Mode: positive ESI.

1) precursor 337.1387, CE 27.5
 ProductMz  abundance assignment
  319.1264        7.6
  301.1178       48.9 C16H17N2O4+
  283.1078        3.5
  273.1234       10.2 C15H17N2O3+
  272.1143        8.6
  271.1069        4.2 C15H15N2O3+
  270.0997        5.5
  227.1171        4.8 C14H15N2O+
  212.0550       23.4 C9H10NO5+
  194.0447       56.9 C9H8NO4+
  166.0497      100.0 C8H8NO3+
  163.0390        5.2  C9H7O3+
  150.0551        9.5 C8H8NO2+
  148.0390       12.2 C8H6NO2+
  138.0550       14.6 C7H8NO2+
  126.0913       85.6 C7H12NO+
  120.0443        4.5  C7H6NO+
  119.0854        3.4
  109.0648        5.6   C7H9O+
  105.0701        4.5    C8H9+
   95.0494        3.8
   92.0499        3.6
   91.0546        5.6    C7H7+
   81.0704        7.2    C6H9+
   69.0705        4.6    C5H9+
   67.0548        3.7
   65.0392        3.7
   55.0548        3.5
Result: Composition C16H21N2O6+; not identified further.

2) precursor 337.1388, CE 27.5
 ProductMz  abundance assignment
  337.1391       37.9 precursor
  320.1094       10.3
  319.1282       39.7 C16H19N2O5+
  302.0995       15.0
  301.1181       75.5 C16H17N2O4+
  283.1073      100.0 C16H15N2O3+
  276.1226       38.7 C15H18NO4+
  265.0968       58.9 C16H13N2O2+
  260.0912       18.0 C14H14NO4+
  258.1127       14.6 C15H16NO3+
  237.1021       33.3 C15H13N2O+
  234.1109        9.1
  214.0858       13.6 C13H12NO2+
  210.0911       20.5 C14H12NO+
  209.1070       23.4 C14H13N2+
  182.0963        9.4 C13H12N+
  164.0704       15.7 C9H10NO2+
  163.0390       58.7  C9H7O3+
  156.0655       16.6 C7H10NO3+
  139.0388       23.7  C7H7O3+
  138.0914       12.3 C8H12NO+
  138.0547        8.8 C7H8NO2+
  135.0440       19.5  C8H7O2+
  122.0600       10.1  C7H8NO+
   95.0493       10.1   C6H7O+
   94.0656       15.3   C6H8N+
   67.0551        9.3    C5H7+
   56.9655       12.9
Result: Likely formula C16H20N2O6 ([M+H]+, ion C16H21N2O6+).
Structure candidates for C16H20N2O6 [M+H]+, most likely first: OCc1cnc(CCc2ncc(CO)c(CO)c2O)c(O)c1CO (0.08) | Cc1ncc(CO)c(C(O)C(O)c2c(CO)cnc(C)c2O)c1O (0.06) | none of these (0.86)

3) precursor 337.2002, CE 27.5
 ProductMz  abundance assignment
  171.1014       25.2 C9H15O3+
  153.0908       21.9 C9H13O2+
  149.0959      100.0 C10H13O+
  133.1010       36.2  C10H13+
  127.0754       13.3 C7H11O2+
  125.0964        7.9  C8H13O+
  111.0806       31.9  C7H11O+
  111.0443        7.9  C6H7O2+
  109.0649       21.3   C7H9O+
  107.0855       10.5   C8H11+
   97.0650        7.5   C6H9O+
   95.0860       14.3   C7H11+
   93.0703       15.0    C7H9+
   91.0546       18.6    C7H7+
   85.0653       22.5   C5H9O+
   85.0287       11.6  C4H5O2+
   83.0860       10.3   C6H11+
   83.0498       10.3   C5H7O+
   81.0705       42.0    C6H9+
   79.0548       34.9    C6H7+
   73.0291       11.8  C3H5O2+
   71.0498       12.9   C4H7O+
   69.0706       17.1    C5H9+
   69.0342       21.7   C4H5O+
   67.0549       24.2    C5H7+
   57.0706       21.4    C4H9+
   57.0343       18.4   C3H5O+
   55.0550       23.5    C4H7+
Result: Likely formula C19H28O5 ([M+H]+, ion C19H29O5+).

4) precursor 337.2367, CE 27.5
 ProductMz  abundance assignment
  337.2359       33.9 precursor
  319.2265       42.8 C20H31O3+
  301.2161       56.9 C20H29O2+
  283.2044       18.9 C20H27O+
  215.1432       26.9
  213.1638       19.6
  175.1117       25.0 C12H15O+
  161.0956       21.8 C11H13O+
  159.1166       19.4  C12H15+
  157.1011       17.8  C12H13+
  147.1168       20.4  C11H15+
  145.1012       17.8  C11H13+
  137.0961       22.9  C9H13O+
  133.1010       33.9  C10H13+
  125.0961       26.8  C8H13O+
  123.1168      100.0   C9H15+
  121.1012       31.3   C9H13+
  119.0857       35.3   C9H11+
  109.1014       89.7   C8H13+
  107.0857       51.3   C8H11+
  105.0700       34.5    C8H9+
   95.0860       49.8   C7H11+
   93.0703       39.2    C7H9+
   81.0704       86.1    C6H9+
   79.0547       17.3    C6H7+
   71.0498       37.5   C4H7O+
   69.0705       25.1    C5H9+
   67.0549       45.6    C5H7+
Result: Composition C20H33O4+; not identified further.

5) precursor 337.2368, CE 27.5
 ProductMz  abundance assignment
  337.2381       27.5 precursor
  319.2272       49.2 C20H31O3+
  301.2157       57.4 C20H29O2+
  215.1434       20.1
  213.1639       20.0
  187.1482       17.3  C14H19+
  175.1119       25.4 C12H15O+
  161.0963       22.6 C11H13O+
  157.1007       22.3  C12H13+
  147.1168       17.7  C11H15+
  145.1012       26.3  C11H13+
  137.0955       23.1  C9H13O+
  133.1011       39.7  C10H13+
  125.0963       22.4  C8H13O+
  123.1169      100.0   C9H15+
  121.1015       30.4   C9H13+
  119.0854       37.7   C9H11+
  109.1013       85.1   C8H13+
  107.0859       40.5   C8H11+
  105.0702       35.7    C8H9+
   95.0860       50.8   C7H11+
   93.0703       46.4    C7H9+
   81.0705       76.0    C6H9+
   79.0548       20.3    C6H7+
   71.0499       32.6   C4H7O+
   69.0705       21.9    C5H9+
   67.0549       50.4    C5H7+
   55.0550       17.2    C4H7+
Result: Composition C20H33O4+; not identified further.

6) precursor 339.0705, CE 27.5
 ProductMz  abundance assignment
  339.0711        5.1 precursor
  291.0496        4.3 C14H11O7+
  279.0492        8.0 C13H11O7+
  261.0395        5.6 C13H9O6+
  233.0441        4.6 C12H9O5+
  231.0287       11.7 C12H7O5+
  215.0336        5.2 C12H7O4+
  205.0496        4.1 C11H9O4+
  203.0335       96.6 C11H7O4+
  177.0179        3.8
  175.0394        3.4
  164.0704        5.3
  163.0387      100.0  C9H7O3+
  152.0705        4.6
  147.0438       26.6  C9H7O2+
  145.0282        7.7  C9H5O2+
  136.0753        4.2
  135.0439       23.6  C8H7O2+
  117.0338        6.0   C8H5O+
   89.0391        5.9    C7H5+
Result: Likely formula C15H14O9 ([M+H]+, ion C15H15O9+).

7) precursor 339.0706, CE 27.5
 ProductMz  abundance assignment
  339.0712       35.7 precursor
  321.0600       52.3 C15H13O8+
  304.1184       10.9
  303.1339       16.1
  295.0441       14.4 C13H11O8+
  285.1215       11.1
  276.1232       13.4
  275.0546       13.7 C14H11O6+
  251.0544       13.4 C12H11O6+
  247.0601       15.8 C13H11O5+
  233.0443       23.9 C12H9O5+
  215.0338       11.8 C12H7O4+
  205.0492       24.4 C11H9O4+
  203.0335       77.9 C11H7O4+
  179.0334       11.1  C9H7O4+
  177.0543       41.5 C10H9O3+
  168.0417       11.7 C8H8O4+•
  164.0706       11.0
  163.0387       27.6  C9H7O3+
  155.0337       69.5  C7H7O4+
  151.0392       13.3  C8H7O3+
  147.0439       13.1  C9H7O2+
  140.0466       13.8 C7H8O3+•
  139.0387      100.0  C7H7O3+
  136.0756       12.5
  125.0233       10.6  C6H5O3+
  123.0440       17.6  C7H7O2+
   68.9978       10.6   C3HO2+
Result: Composition C15H15O9+; not identified further.

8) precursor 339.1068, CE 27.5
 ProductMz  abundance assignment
  261.0391       17.0 C13H9O6+
  233.0448        4.0 C12H9O5+
  225.0387        3.9
  219.0285       40.6 C11H7O5+
  207.0291        4.0 C10H7O5+
  177.0545        3.4
  163.0390        7.0  C9H7O3+
  148.0475        3.3
  147.0438      100.0  C9H7O2+
  123.0443        4.2  C7H7O2+
  119.0492       22.7   C8H7O+
   95.0497        3.1
   91.0546       10.9    C7H7+
   85.0288        6.5  C4H5O2+
Result: Composition C16H19O8+; not identified further.

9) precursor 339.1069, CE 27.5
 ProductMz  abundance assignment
  207.0645        4.3 C11H11O4+
  177.0545        4.1 C10H9O3+
  163.0386        3.9
  161.0589        4.1 C10H9O2+
  148.0470        3.7
  147.0439      100.0  C9H7O2+
  119.0492       25.9   C8H7O+
  105.0702        3.3
   91.0546       13.0    C7H7+
Result: Composition C16H19O8+; not identified further.

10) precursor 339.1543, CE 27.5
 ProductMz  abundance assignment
  339.1543       95.9 precursor
  322.1277       44.7 C16H20NO6+
  321.1449       29.1 C16H21N2O5+
  304.1171       65.1 C16H18NO5+
  303.1332       61.6 C16H19N2O4+
  286.1066       18.4 C16H16NO4+
  285.1227       45.5 C16H17N2O3+
  276.1225      100.0 C15H18NO4+
  275.1387       21.1 C15H19N2O3+
  272.1149       18.5 C15H16N2O3+•
  267.1118       25.6 C16H15N2O2+
  258.1121       75.0 C15H16NO3+
  248.1271       25.0 C14H18NO3+
  239.1173       18.5 C15H15N2O+
  236.0909       19.6 C12H14NO4+
  230.1169       44.8 C14H16NO2+
  212.1074       16.6 C14H14NO+
  202.1230       20.3 C13H16NO+
  190.0864       25.4 C11H12NO2+
  164.0703       20.3 C9H10NO2+
  162.0915       17.5 C10H12NO+
  148.0753       35.4 C9H10NO+
  139.0392       18.8  C7H7O3+
  136.0755       31.9 C8H10NO+
  122.0600       27.7  C7H8NO+
  120.0809       33.4  C8H10N+
  108.0812       22.7  C7H10N+
   94.0654       42.1   C6H8N+
Result: Likely formula C16H22N2O6 ([M+H]+, ion C16H23N2O6+).

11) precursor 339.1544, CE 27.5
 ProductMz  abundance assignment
  321.1434       12.5 C16H21N2O5+
  303.1335       50.6 C16H19N2O4+
  285.1232        3.4
  260.1281        5.6 C15H18NO3+
  182.0809       30.1 C9H12NO3+
  170.0811       13.5 C8H12NO3+
  168.0651        3.9
  165.0742        3.5
  164.0704       97.9 C9H10NO2+
  152.0704      100.0 C8H10NO2+
  150.0547        7.8 C8H8NO2+
  147.0440        3.7
  140.0701        3.8
  136.0755       89.9 C8H10NO+
  134.0599       16.7  C8H8NO+
  124.0756       18.1 C7H10NO+
  123.0682        3.7
  122.0601       21.9  C7H8NO+
  110.0603        9.7  C6H8NO+
  108.0810        3.4
   96.0810        3.3
   94.0655        3.4
   81.0705        8.3    C6H9+
   79.0548        4.0    C6H7+
   67.0548        3.1
Result: Composition C16H23N2O6+; not identified further.

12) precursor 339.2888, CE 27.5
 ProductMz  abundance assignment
  339.2889      100.0 precursor
  265.2528        3.7 C18H33O+
  247.2415        4.3  C18H31+
  149.1324        6.5  C11H17+
  135.1167       10.9  C10H15+
  125.0962        3.0  C8H13O+
  123.1169        4.5   C9H15+
  121.1012       15.1   C9H13+
  111.1168        4.6   C8H15+
  111.0805        3.3  C7H11O+
  109.1014       13.3   C8H13+
  107.0857       11.5   C8H11+
   97.1015       21.2   C7H13+
   97.0651        6.0   C6H9O+
   95.0859       31.8   C7H11+
   93.0703       16.8    C7H9+
   85.1017        4.4   C6H13+
   83.0860       34.1   C6H11+
   81.0704       32.3    C6H9+
   79.0548       15.1    C6H7+
   71.0862        8.6   C5H11+
   71.0498        3.0   C4H7O+
   69.9086        3.6
   69.0706       55.4    C5H9+
   67.0549       27.8    C5H7+
   57.0706       17.8    C4H9+
   57.0343       21.5   C3H5O+
   55.0550       41.4    C4H7+
Result: Likely formula C21H40O4 ([M+H-H2O]+, ion C21H39O3+). Class: Glycerolipids.

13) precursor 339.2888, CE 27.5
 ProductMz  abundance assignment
  339.2890      100.0 precursor
  265.2529       10.0 C18H33O+
  247.2417        4.6  C18H31+
  193.0499        6.3
  149.1323        5.4  C11H17+
  149.0595        4.5
  135.1168       13.9  C10H15+
  125.0962        3.8  C8H13O+
  123.1169        6.0   C9H15+
  121.1014       19.3   C9H13+
  111.1170        6.1   C8H15+
  109.1015       17.0   C8H13+
  107.0860       11.1   C8H11+
   97.1015       26.1   C7H13+
   97.0650        6.8   C6H9O+
   95.0859       36.5   C7H11+
   93.0703       17.1    C7H9+
   91.0545        4.1    C7H7+
   85.1017        5.3   C6H13+
   83.0861       41.4   C6H11+
   81.0704       33.4    C6H9+
   79.0549       10.8    C6H7+
   71.0863       11.8   C5H11+
   69.0705       53.5    C5H9+
   67.0549       29.5    C5H7+
   57.0707       21.3    C4H9+
   57.0343       22.7   C3H5O+
   55.0550       42.1    C4H7+
Result: Likely formula C21H40O4 ([M+H-H2O]+, ion C21H39O3+).

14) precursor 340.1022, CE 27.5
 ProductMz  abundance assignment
  204.0375        3.2
  164.0419        4.7
  163.0388      100.0  C9H7O3+
  160.0601        7.4 C6H10NO4+
  148.0471        3.5
  147.0435        4.9  C9H7O2+
  145.0282       14.1  C9H5O2+
  137.0595        3.4
  135.0440       21.8  C8H7O2+
  117.0338        7.8   C8H5O+
  114.0550        5.6 C5H8NO2+
  107.0496        3.1
   90.0555        5.8 C3H8NO2+
   89.0390        8.9    C7H5+
   70.0657        3.5
Result: Composition C15H18NO8+; not identified further.

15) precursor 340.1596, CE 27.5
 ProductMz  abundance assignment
  295.1536       15.9
  291.1023        3.2
  249.0605        3.9
  231.0495       15.2
  187.0749        4.0 C12H11O2+
  159.0288       10.9  C6H7O5+
  147.0440        4.0  C9H7O2+
  145.0494       29.6  C6H9O4+
  137.0597       12.4  C8H9O2+
  129.0182        3.1
  127.0390       67.0  C6H7O3+
  109.0286       24.1  C6H5O2+
  105.0185       73.9  C3H5O4+
   99.0444       11.4  C5H7O2+
   97.0288       29.3  C5H5O2+
   87.0082       44.4  C3H3O3+
   85.0289      100.0  C4H5O2+
   81.0341       22.7   C5H5O+
   73.0290        6.3  C3H5O2+
   71.0953        3.6
   71.0499        6.1   C4H7O+
   70.0657        5.0
   69.0342       36.4   C4H5O+
   61.0291        5.2  C2H5O2+
   57.0343        6.3   C3H5O+
   55.0186        9.0   C3H3O+
   53.0394        5.2    C4H5+
Result: Likely formula C13H22O9 ([M+NH4]+, ion C13H26NO9+).
Structure candidates for C13H22O9 [M+NH4]+, most likely first: CCCCOC1OC(COC(=O)CC(=O)O)C(O)C(O)C1O (in silico) (0.11) | CC(C)COC1OC(COC(=O)CC(=O)O)C(O)C(O)C1O (in silico) (0.03) | none of these (0.86)

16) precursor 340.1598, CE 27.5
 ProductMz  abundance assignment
  262.0432        7.9
  249.0602        4.4
  231.0497       15.7
  220.0327       14.1
  219.0287        9.6
  189.0394        5.7
  163.0394        5.9  C9H7O3+
  159.0288        9.3  C6H7O5+
  148.0473       26.1
  147.0440       21.0  C9H7O2+
  145.0495       27.5  C6H9O4+
  127.0390       63.2  C6H7O3+
  120.0813        5.0
  119.0492        4.6   C8H7O+
  109.0288       30.2  C6H5O2+
  105.0185       63.2  C3H5O4+
   99.0443       10.8  C5H7O2+
   97.0288       28.9  C5H5O2+
   87.0081       47.3  C3H3O3+
   85.0289      100.0  C4H5O2+
   81.0341       23.1   C5H5O+
   73.0290        5.6  C3H5O2+
   71.0498        4.7   C4H7O+
   69.0342       37.0   C4H5O+
   61.0291        4.2  C2H5O2+
   57.0342        7.6   C3H5O+
   55.0186        6.9   C3H3O+
   53.0394        4.4    C4H5+
Result: Likely formula C13H22O9 ([M+NH4]+, ion C13H26NO9+).
Structure candidates for C13H22O9 [M+NH4]+, most likely first: CCCCOC1OC(COC(=O)CC(=O)O)C(O)C(O)C1O (in silico) (0.11) | CC(C)COC1OC(COC(=O)CC(=O)O)C(O)C(O)C1O (in silico) (0.03) | none of these (0.86)

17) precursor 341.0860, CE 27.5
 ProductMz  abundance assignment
  180.0369        3.4
  179.0336      100.0  C9H7O4+
  151.0388        3.9  C8H7O3+
  133.0282        9.8  C8H5O2+
  123.0441       11.4  C7H7O2+
Result: C15H16O9, seen as [M+H]+. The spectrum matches Esculin, C1(O)C(O)C(CO)OC(Oc2cc3ccc(=O)oc3cc2O)C1O (MSI level 2). The spectrum does not separate it from Cichoriin (O=c1ccc2cc(O)c(OC3OC(CO)C(O)C(O)C3O)cc2o1).

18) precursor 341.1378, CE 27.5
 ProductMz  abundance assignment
  341.1377        8.7 precursor
  311.1277       10.1 C19H19O4+
  291.1016        7.4 C19H15O3+
  279.1013       10.2 C18H15O3+
  251.1058       11.0 C17H15O2+
  231.0815        7.8
  219.0805       12.1 C16H11O+
  203.0858        6.6  C16H11+
  199.0758        9.3 C13H11O2+
  191.0856        7.4  C15H11+
  187.0752       10.3 C12H11O2+
  175.0751       33.6 C11H11O2+
  161.0595       11.3 C10H9O2+
  137.0596      100.0  C8H9O2+
  122.0365        6.6
  119.0856        8.6   C9H11+
  109.1016        9.8   C8H13+
  105.0701       12.4    C8H9+
   95.0859       11.0   C7H11+
   95.0495        6.9   C6H7O+
   93.0702        8.5    C7H9+
   91.0544       10.6    C7H7+
   81.0705       16.7    C6H9+
   81.0340        7.0   C5H5O+
   79.0547        8.6    C6H7+
   69.0706       13.7    C5H9+
   69.0343       17.8   C4H5O+
   67.0550        7.7    C5H7+
Result: Composition C20H21O5+; not identified further.

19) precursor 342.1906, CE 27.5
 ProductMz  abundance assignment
  342.1912       17.3 precursor
  325.1643        4.6 C17H25O6+
  325.1067        4.5
  297.1691      100.0 C16H25O5+
  279.1587       70.8 C16H23O4+
  261.1481       50.0 C16H21O3+
  243.1371        6.7 C16H19O2+
  215.1430       12.5 C15H19O+
  197.1321       24.3  C15H17+
  187.1482        5.6  C14H19+
  161.0957       10.7 C11H13O+
  159.0797        7.0 C11H11O+
  157.1012        7.4  C12H13+
  155.0853       14.2  C12H11+
  145.1008        8.8  C11H13+
  143.0854        5.7  C11H11+
  133.1012        5.8  C10H13+
  131.0858        7.7  C10H11+
  123.0439        5.4  C7H7O2+
  117.0700        5.4    C9H9+
   99.0808       31.2  C6H11O+
   91.0547        5.2    C7H7+
   86.0969        7.0
   85.0654        5.0   C5H9O+
   81.0705        6.2    C6H9+
   71.0498        5.9   C4H7O+
   70.0657        6.5
   67.0549        5.9    C5H7+
Result: Formula only (level 4): ion C17H28NO6+; adduct uncertain.

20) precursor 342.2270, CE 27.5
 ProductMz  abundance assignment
  342.2274        9.1 precursor
  245.1573        3.9
  244.1541      100.0 C12H22NO4+
  226.1434       33.8 C12H20NO3+
  214.1800        7.2 C12H24NO2+
  208.1330        7.7 C12H18NO2+
  198.1485        3.8
  190.1224        5.2
  182.1540        5.8 C11H20NO+
  164.1068        5.8 C10H14NO+
  143.1066        9.2 C8H15O2+
  142.0862       12.9 C7H12NO2+
  119.0856        3.8
  116.1071       22.5 C6H14NO+
  111.0442        8.0  C6H7O2+
  101.0600        4.1  C5H9O2+
   98.0967       11.2  C6H12N+
   96.0811        6.0  C6H10N+
   95.0860        3.4
   86.0606       16.9  C4H8NO+
   83.0497       10.7   C5H7O+
   81.0705        4.2    C6H9+
   71.0861        3.8
   55.0550        6.3    C4H7+
Result: Tentative composition C18H32NO5+.

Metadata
Organism listed for the study: Dioscorea bulbifera
Instrument: Q Exactive
Title: Reference metabolome of Dioscorea bulbifera, several tissues, redundant spectra removed
